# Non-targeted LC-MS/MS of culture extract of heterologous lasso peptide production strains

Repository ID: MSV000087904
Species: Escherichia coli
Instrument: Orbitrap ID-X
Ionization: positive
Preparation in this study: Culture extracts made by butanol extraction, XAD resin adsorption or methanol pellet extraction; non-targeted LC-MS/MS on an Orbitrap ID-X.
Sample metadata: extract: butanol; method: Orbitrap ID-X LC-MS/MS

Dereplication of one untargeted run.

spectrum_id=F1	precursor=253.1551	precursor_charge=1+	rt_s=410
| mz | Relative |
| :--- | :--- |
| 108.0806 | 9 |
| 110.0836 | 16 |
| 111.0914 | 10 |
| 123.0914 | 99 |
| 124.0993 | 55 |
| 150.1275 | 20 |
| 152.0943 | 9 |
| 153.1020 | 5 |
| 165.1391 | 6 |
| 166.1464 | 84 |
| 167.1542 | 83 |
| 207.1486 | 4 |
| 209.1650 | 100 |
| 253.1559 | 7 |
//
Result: Likely formula C13H20N2O3 ([M+H]+, ion C13H21N2O3+).
Annotated peaks: 253.1559 C13H21N2O3+ precursor | 209.1650 C12H21N2O+ | 207.1486 C12H19N2O+ | 167.1542 C10H19N2+ | 165.1391 C10H17N2+ | 153.1020 C8H13N2O+ | 150.1275 C10H16N+ | 123.0914 C7H11N2+ | 111.0914 C6H11N2+ | 108.0806 C7H10N+

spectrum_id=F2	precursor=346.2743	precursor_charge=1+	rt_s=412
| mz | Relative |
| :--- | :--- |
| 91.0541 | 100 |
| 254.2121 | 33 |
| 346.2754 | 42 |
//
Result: Composition C22H36NO2+; not identified further.
Annotated peaks: 346.2754 C22H36NO2+ precursor | 254.2121 C15H28NO2+ | 91.0541 C7H7+

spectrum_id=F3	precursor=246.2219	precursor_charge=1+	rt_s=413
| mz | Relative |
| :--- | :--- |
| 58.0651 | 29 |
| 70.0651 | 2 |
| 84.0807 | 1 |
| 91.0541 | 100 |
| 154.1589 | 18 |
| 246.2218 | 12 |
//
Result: Composition C17H28N+; not identified further.
Annotated peaks: 246.2218 C17H28N+ precursor | 154.1589 C10H20N+ | 91.0541 C7H7+ | 58.0651 C3H8N+

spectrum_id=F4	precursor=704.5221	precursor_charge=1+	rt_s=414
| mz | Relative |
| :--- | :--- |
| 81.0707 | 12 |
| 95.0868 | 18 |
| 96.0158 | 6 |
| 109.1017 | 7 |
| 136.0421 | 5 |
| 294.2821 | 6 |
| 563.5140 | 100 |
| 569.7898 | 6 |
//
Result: Composition C38H75NO8P+; not identified further. Likely class: Glycerophospholipids.
Annotated peaks: 563.5140 C33H72O4P+ | 109.1017 C8H13+ | 81.0707 C6H9+

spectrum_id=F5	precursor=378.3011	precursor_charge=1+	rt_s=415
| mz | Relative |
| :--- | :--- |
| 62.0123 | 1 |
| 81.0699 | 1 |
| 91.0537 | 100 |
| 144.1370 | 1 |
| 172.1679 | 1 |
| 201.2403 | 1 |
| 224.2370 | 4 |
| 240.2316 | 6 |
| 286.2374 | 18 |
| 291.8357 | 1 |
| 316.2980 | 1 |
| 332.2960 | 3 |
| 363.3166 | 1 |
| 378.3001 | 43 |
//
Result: Composition C23H40NO3+; not identified further.
Annotated peaks: 378.3001 C23H40NO3+ precursor | 286.2374 C16H32NO3+ | 240.2316 C15H30NO+ | 224.2370 C15H30N+ | 91.0537 C7H7+

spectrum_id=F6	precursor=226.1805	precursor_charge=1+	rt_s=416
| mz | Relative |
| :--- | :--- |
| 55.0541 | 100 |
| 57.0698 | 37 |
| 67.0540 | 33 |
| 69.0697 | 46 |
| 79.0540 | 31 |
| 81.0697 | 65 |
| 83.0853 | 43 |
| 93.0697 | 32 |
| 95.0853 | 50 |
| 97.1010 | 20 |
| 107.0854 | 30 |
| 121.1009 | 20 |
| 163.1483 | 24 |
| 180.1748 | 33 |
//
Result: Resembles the [M+H-H2O]+ spectrum of FA 13:1;O2 (m/z 227.1642); the precursor differs by +HN -O. 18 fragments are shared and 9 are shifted. Ion formula C13H24NO2+. Probably O replaced by NH (such as acid to amide); the site is not known. The link is tentative.
Annotated peaks: 180.1748 C12H22N+ | 163.1483 C12H19+ | 121.1009 C9H13+ | 107.0854 C8H11+ | 97.1010 C7H13+ | 95.0853 C7H11+ | 93.0697 C7H9+ | 83.0853 C6H11+ | 81.0697 C6H9+ | 79.0540 C6H7+ | 69.0697 C5H9+ | 67.0540 C5H7+ | 57.0698 C4H9+ | 55.0541 C4H7+

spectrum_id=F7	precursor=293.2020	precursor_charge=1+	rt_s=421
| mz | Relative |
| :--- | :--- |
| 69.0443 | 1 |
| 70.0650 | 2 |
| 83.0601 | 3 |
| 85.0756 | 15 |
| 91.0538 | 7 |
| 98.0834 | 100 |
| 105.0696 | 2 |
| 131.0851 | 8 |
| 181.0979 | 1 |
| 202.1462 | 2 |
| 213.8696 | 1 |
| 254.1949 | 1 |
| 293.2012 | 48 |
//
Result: Ion formula probably C20H25N2+.
Annotated peaks: 293.2012 C20H25N2+ precursor | 131.0851 C10H11+ | 91.0538 C7H7+ | 85.0756 C4H9N2+

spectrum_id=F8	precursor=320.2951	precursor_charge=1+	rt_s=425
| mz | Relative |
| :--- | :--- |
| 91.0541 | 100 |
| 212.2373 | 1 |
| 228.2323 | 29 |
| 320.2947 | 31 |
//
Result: Composition C21H38NO+; not identified further.
Possible structures for C21H38NO [M]+ (probability): 0.18 benzyl-(2-hydroxydodecyl)-dimethylazanium, CCCCCCCCCCC(O)C[N+](C)(C)Cc1ccccc1 | 0.12 benzyl-(12-hydroxydodecyl)-dimethylazanium, C[N+](C)(CCCCCCCCCCCCO)Cc1ccccc1 | 0.05 benzyl-(11-hydroxydodecyl)-dimethylazanium, CC(O)CCCCCCCCCC[N+](C)(C)Cc1ccccc1 | 0.65 not listed
Annotated peaks: 320.2947 C21H38NO+ precursor | 228.2323 C14H30NO+ | 91.0541 C7H7+

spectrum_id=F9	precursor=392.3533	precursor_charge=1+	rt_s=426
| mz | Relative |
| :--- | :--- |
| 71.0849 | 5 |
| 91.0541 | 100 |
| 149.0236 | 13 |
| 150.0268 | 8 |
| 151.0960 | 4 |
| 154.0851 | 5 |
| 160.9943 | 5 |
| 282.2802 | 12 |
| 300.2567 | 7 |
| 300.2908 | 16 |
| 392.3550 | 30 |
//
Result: Composition C25H46NO2+; not identified further.
Annotated peaks: 392.3550 C25H46NO2+ precursor | 154.0851 C8H12NO2+ | 91.0541 C7H7+ | 71.0849 C5H11+

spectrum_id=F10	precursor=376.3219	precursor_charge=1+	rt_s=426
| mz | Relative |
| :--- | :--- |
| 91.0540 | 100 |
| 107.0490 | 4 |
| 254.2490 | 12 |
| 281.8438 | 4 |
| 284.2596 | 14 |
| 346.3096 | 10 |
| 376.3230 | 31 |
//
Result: Composition C24H42NO2+; not identified further.
Annotated peaks: 376.3230 C24H42NO2+ precursor | 346.3096 C23H40NO+ | 91.0540 C7H7+

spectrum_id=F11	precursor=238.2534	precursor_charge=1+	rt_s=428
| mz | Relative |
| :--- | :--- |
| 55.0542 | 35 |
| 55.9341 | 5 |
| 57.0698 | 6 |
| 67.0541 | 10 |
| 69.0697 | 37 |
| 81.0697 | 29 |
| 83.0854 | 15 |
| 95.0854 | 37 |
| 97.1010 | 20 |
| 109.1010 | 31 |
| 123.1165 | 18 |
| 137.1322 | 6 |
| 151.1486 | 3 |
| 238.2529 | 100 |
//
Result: Composition C16H32N+; not identified further.
Annotated peaks: 238.2529 C16H32N+ precursor | 151.1486 C11H19+ | 137.1322 C10H17+ | 123.1165 C9H15+ | 109.1010 C8H13+ | 97.1010 C7H13+ | 95.0854 C7H11+ | 83.0854 C6H11+ | 81.0697 C6H9+ | 69.0697 C5H9+ | 67.0541 C5H7+ | 57.0698 C4H9+ | 55.0542 C4H7+

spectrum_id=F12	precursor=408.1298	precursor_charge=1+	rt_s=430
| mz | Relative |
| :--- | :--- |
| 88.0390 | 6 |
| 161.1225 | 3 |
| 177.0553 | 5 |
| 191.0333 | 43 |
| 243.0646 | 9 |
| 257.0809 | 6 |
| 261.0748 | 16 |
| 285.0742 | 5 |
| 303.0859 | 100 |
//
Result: The ion is best explained as C19H22NO9+.
Annotated peaks: 303.0859 C16H15O6+ | 261.0748 C14H13O5+ | 257.0809 C15H13O4+ | 243.0646 C14H11O4+ | 191.0333 C10H7O4+ | 177.0553 C10H9O3+

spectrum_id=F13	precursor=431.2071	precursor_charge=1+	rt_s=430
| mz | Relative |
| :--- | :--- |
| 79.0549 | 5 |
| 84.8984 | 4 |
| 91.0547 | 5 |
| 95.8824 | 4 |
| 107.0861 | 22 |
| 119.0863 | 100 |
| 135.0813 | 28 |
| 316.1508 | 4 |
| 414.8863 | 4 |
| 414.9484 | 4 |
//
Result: No annotation.

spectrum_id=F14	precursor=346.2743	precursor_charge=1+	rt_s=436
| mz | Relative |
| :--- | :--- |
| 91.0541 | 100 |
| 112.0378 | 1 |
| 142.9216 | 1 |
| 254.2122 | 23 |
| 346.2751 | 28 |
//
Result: Composition C22H36NO2+; not identified further.
Annotated peaks: 346.2751 C22H36NO2+ precursor | 254.2122 C15H28NO2+ | 91.0541 C7H7+

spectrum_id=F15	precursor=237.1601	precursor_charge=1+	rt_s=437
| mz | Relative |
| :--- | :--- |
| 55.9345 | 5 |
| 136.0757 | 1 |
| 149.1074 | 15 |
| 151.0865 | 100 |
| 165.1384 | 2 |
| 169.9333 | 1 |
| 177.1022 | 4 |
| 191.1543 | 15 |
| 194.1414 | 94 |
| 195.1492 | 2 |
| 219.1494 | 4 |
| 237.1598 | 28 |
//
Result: Likely formula C13H20N2O2 ([M+H]+, ion C13H21N2O2+).
Annotated peaks: 237.1598 C13H21N2O2+ precursor | 219.1494 C13H19N2O+ | 194.1414 C11H18N2O+• | 191.1543 C12H19N2+ | 151.0865 C8H11N2O+ | 149.1074 C9H13N2+

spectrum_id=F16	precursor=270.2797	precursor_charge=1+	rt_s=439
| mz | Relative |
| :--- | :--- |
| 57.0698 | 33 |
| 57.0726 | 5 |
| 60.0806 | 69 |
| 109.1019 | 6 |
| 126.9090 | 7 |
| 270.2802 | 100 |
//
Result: Composition C17H36NO+; not identified further. Possibly formed in the source.
Annotated peaks: 270.2802 C17H36NO+ precursor | 109.1019 C8H13+ | 60.0806 C3H10N+ | 57.0698 C4H9+

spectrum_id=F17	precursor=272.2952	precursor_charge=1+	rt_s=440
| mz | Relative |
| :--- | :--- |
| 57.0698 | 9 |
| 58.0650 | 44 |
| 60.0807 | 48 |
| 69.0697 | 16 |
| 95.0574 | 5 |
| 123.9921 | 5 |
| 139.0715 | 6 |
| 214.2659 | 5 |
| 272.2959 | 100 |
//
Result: Likely formula C17H38NO ([M]+, ion C17H38NO+).
Possible structures for C17H38NO [M]+ (probability): 0.48 2-hydroxytetradecyl(trimethyl)azanium, CCCCCCCCCCCCC(O)C[N+](C)(C)C | 0.05 14-hydroxytetradecyl(trimethyl)azanium, C[N+](C)(C)CCCCCCCCCCCCCCO | 0.03 3-hydroxytetradecyl(trimethyl)azanium, CCCCCCCCCCCC(O)CC[N+](C)(C)C | 0.44 not listed
Annotated peaks: 272.2959 C17H38NO+ precursor | 69.0697 C5H9+ | 60.0807 C3H10N+ | 58.0650 C3H8N+ | 57.0698 C4H9+

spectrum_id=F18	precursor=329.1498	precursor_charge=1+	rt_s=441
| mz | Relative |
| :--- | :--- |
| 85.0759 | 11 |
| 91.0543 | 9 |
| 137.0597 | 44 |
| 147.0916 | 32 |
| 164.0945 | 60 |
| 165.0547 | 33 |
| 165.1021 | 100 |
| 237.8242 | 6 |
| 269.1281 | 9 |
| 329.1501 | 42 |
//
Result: Composition C18H21N2O4+; not identified further.
Annotated peaks: 329.1501 C18H21N2O4+ precursor | 269.1281 C16H17N2O2+ | 165.1021 C9H13N2O+ | 165.0547 C9H9O3+ | 164.0945 C9H12N2O+• | 147.0916 C9H11N2+ | 137.0597 C8H9O2+ | 91.0543 C7H7+ | 85.0759 C4H9N2+

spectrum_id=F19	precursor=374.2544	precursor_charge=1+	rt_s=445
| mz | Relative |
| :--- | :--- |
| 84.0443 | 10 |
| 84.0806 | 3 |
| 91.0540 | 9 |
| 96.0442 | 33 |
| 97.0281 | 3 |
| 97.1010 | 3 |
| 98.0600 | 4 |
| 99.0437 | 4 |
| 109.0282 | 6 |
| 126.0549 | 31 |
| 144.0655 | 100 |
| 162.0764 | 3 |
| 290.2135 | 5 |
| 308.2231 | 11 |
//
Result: Composition C19H36NO6+; not identified further.
Annotated peaks: 144.0655 C6H10NO3+ | 126.0549 C6H8NO2+ | 109.0282 C6H5O2+ | 99.0437 C5H7O2+ | 98.0600 C5H8NO+ | 96.0442 C5H6NO+ | 91.0540 C7H7+ | 84.0443 C4H6NO+

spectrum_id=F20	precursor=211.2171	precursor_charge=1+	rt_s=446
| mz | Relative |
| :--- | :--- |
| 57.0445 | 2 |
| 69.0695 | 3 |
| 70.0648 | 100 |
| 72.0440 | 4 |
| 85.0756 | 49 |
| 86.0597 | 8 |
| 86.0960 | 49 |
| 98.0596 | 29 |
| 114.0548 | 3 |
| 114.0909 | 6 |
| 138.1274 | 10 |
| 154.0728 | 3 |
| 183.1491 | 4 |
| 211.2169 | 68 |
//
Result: Composition C13H27N2+; not identified further.
Annotated peaks: 211.2169 C13H27N2+ precursor | 138.1274 C9H16N+ | 86.0960 C5H12N+ | 85.0756 C4H9N2+ | 70.0648 C4H8N+
